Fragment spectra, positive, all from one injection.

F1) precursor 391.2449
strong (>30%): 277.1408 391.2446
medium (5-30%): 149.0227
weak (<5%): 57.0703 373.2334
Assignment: The ion is C21H36NaO5+. Estimated probability 0.94. RT 6.1 min.
Structure candidates for C21H36O5 [M+Na]+, most likely first: Carboprost, CCCCCC(C)(O)C=CC1C(O)CC(O)C1CC=CCCCC(=O)O, p=7% | CCCCCCCc1ccc(OCCOCCOCCOCCO)cc1 (in silico), p=6% | none of these, p=87%

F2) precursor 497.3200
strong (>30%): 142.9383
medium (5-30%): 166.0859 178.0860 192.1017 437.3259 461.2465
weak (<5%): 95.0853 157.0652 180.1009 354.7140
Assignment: No confident match or formula. RT 7.4 min.

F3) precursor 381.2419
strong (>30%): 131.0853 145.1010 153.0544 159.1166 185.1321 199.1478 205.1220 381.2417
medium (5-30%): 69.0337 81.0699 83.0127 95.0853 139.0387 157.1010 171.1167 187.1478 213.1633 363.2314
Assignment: Fragments: 205.1220 C13H17O2+, 199.1478 C15H19+, 159.1166 C12H15+, 153.0544 C8H9O3+, 145.1010 C11H13+, 131.0853 C10H11+. The ion is C25H33O3+. Estimated probability 1.00. RT 7.8 min.

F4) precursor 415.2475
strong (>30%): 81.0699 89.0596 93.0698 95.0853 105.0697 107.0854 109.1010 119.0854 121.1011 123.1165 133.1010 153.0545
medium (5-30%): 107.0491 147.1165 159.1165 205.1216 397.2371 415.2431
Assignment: Peaks explained: 119.0854 C9H11+, 81.0699 C6H9+. The ion is C25H35O5+. Class: Prenol lipids. Estimated probability 1.00. RT 6.7 min.

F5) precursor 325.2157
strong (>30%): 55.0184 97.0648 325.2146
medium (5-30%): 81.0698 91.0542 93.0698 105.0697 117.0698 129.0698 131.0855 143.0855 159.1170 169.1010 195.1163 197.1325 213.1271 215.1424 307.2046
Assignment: Fragments: 169.1010 C13H13+, 97.0648 C6H9O+, 55.0184 C3H3O+. The ion is C22H29O2+. Estimated probability 1.00. RT 6.7 min.

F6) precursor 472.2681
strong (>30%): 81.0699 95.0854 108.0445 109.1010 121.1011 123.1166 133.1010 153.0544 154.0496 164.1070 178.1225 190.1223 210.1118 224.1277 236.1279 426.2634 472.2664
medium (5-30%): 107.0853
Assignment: Fragment formulas: 224.1277 C12H18NO3+, 190.1223 C12H16NO+. The ion is C27H38NO6+. Class: Prenol lipids. Estimated probability 0.93. RT 6.1 min.

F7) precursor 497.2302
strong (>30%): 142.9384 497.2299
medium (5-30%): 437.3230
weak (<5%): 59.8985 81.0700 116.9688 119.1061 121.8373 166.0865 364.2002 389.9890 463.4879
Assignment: No confident match or formula. RT 7.1 min.

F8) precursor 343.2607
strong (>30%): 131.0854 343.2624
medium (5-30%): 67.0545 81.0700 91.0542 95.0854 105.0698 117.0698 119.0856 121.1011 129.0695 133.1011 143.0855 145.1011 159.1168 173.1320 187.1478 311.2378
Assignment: Best ion formula, uncertain: C21H36NaO2+. Another ion of the same compound would help confirm this. Estimated probability 0.70. RT 7.5 min.

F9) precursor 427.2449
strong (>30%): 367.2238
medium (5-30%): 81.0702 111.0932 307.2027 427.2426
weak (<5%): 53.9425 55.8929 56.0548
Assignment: Fragments: 367.2238 C22H32NaO3+, 307.2027 C20H28NaO+. Ion C24H36NaO5+, likely [M+Na]+ of C24H36O5; structure open. Class: Prenol lipids. Estimated probability 0.90. RT 6.7 min.
Structure candidates for C24H36O5 [M+Na]+, most likely first: CC(=O)OC1C(C)=CC(O)CC(C)=CCCC(C)=CC=C(C(C)C)C1OC(C)=O, p=7% | CC(=O)OC1CC(C)=CC(=O)CC(C)C=CC2(C)CCC(C(C)(C)OC(C)=O)C12, p=6% | none of these, p=87%

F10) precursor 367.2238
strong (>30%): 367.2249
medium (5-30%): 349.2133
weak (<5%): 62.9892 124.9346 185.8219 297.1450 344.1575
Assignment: The ion is C22H32NaO3+. Another ion of the same compound would help confirm this. Estimated probability 0.97. RT 6.5 min.

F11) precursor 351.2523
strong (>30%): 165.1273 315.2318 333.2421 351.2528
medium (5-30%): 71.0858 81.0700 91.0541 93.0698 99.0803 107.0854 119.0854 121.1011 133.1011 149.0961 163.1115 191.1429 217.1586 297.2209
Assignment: Peaks explained: 333.2421 C21H33O3+, 315.2318 C21H31O2+, 165.1273 C11H17O+. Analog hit: FA 18:2;O3 | [M+H-2H2O]+ | delta +58.0419 | +C3H6O. Ion formula C21H35O4+. The scaffold is a hypothesis. RT 6.5 min.

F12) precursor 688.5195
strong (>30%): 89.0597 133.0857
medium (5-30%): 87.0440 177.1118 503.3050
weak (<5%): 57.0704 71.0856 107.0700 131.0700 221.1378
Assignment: Fragment formulas: 177.1118 C8H17O4+, 133.0857 C6H13O3+, 89.0597 C4H9O2+, 87.0440 C4H7O2+. Level 3: related to the [M+NH4]+ ion of Polidocanol, CCCCCCCCCCCCOCCOCCOCCOCCOCCOCCOCCOCCOCCO, with +C4H8O2 (+88.0524 Da). Likely C34H70O12, observed as [M+NH4]+. The formula is firmer than the structure. RT 6.6 min.

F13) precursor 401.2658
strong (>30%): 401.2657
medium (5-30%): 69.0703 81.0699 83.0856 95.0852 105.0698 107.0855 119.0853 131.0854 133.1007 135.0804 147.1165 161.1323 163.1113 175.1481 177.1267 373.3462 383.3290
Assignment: Main product ions: 161.1323 C12H17+, 133.1007 C10H13+, 119.0853 C9H11+, 105.0698 C8H9+. Ion C23H38NaO4+, likely [M+Na]+ of C23H38O4; structure open. Estimated probability 0.93. RT 8.5 min.

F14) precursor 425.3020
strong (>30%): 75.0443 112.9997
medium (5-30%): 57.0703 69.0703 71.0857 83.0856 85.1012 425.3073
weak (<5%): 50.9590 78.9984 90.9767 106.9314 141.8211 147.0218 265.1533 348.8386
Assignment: Assigned ions: 112.9997 CH6O4P+, 75.0443 C3H7O2+, 71.0857 C5H11+, 57.0703 C4H9+. Ion C21H46O6P+, likely [M+H]+ of C21H45O6P; structure open. Class: Glycerophospholipids. Estimated probability 0.95. RT 7.6 min.
Structure candidates for C21H45O6P [M+H]+, most likely first: CCCCCCCCCCCCCCCCCOCC(O)COP(=O)(O)OC (in silico), p=15% | COP(=O)(O)OCC(O)COCCCCCCCCCCCCCCC(C)C (in silico), p=3% | CCCCCCCC(C)CCCCCCCCOCC(O)COP(=O)(O)OC (in silico), p=3% | none of these, p=79%

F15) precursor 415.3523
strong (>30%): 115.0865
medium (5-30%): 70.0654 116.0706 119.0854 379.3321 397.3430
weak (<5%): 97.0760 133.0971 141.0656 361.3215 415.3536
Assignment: Peaks explained: 115.0865 C5H11N2O+, 70.0654 C4H8N+. Ion C23H47N2O4+, likely [M+H]+ of C23H46N2O4; structure open. Class: Carboxylic acids and derivatives. Estimated probability 1.00. RT 6.2 min.
Structure candidates for C23H46N2O4 [M+H]+, most likely first: 3-hydroxyoctadecanoyl ornithine, CCCCCCCCCCCCCCCC(O)CC(=O)NC(CCCN)C(=O)O, p=19% | none of these, p=81%

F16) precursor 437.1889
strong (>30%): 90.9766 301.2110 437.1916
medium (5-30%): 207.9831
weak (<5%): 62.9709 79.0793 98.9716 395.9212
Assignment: No annotation. RT 8.3 min.

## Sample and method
Source given for the study: environmental samples
MS platform: Q Exactive
Preparation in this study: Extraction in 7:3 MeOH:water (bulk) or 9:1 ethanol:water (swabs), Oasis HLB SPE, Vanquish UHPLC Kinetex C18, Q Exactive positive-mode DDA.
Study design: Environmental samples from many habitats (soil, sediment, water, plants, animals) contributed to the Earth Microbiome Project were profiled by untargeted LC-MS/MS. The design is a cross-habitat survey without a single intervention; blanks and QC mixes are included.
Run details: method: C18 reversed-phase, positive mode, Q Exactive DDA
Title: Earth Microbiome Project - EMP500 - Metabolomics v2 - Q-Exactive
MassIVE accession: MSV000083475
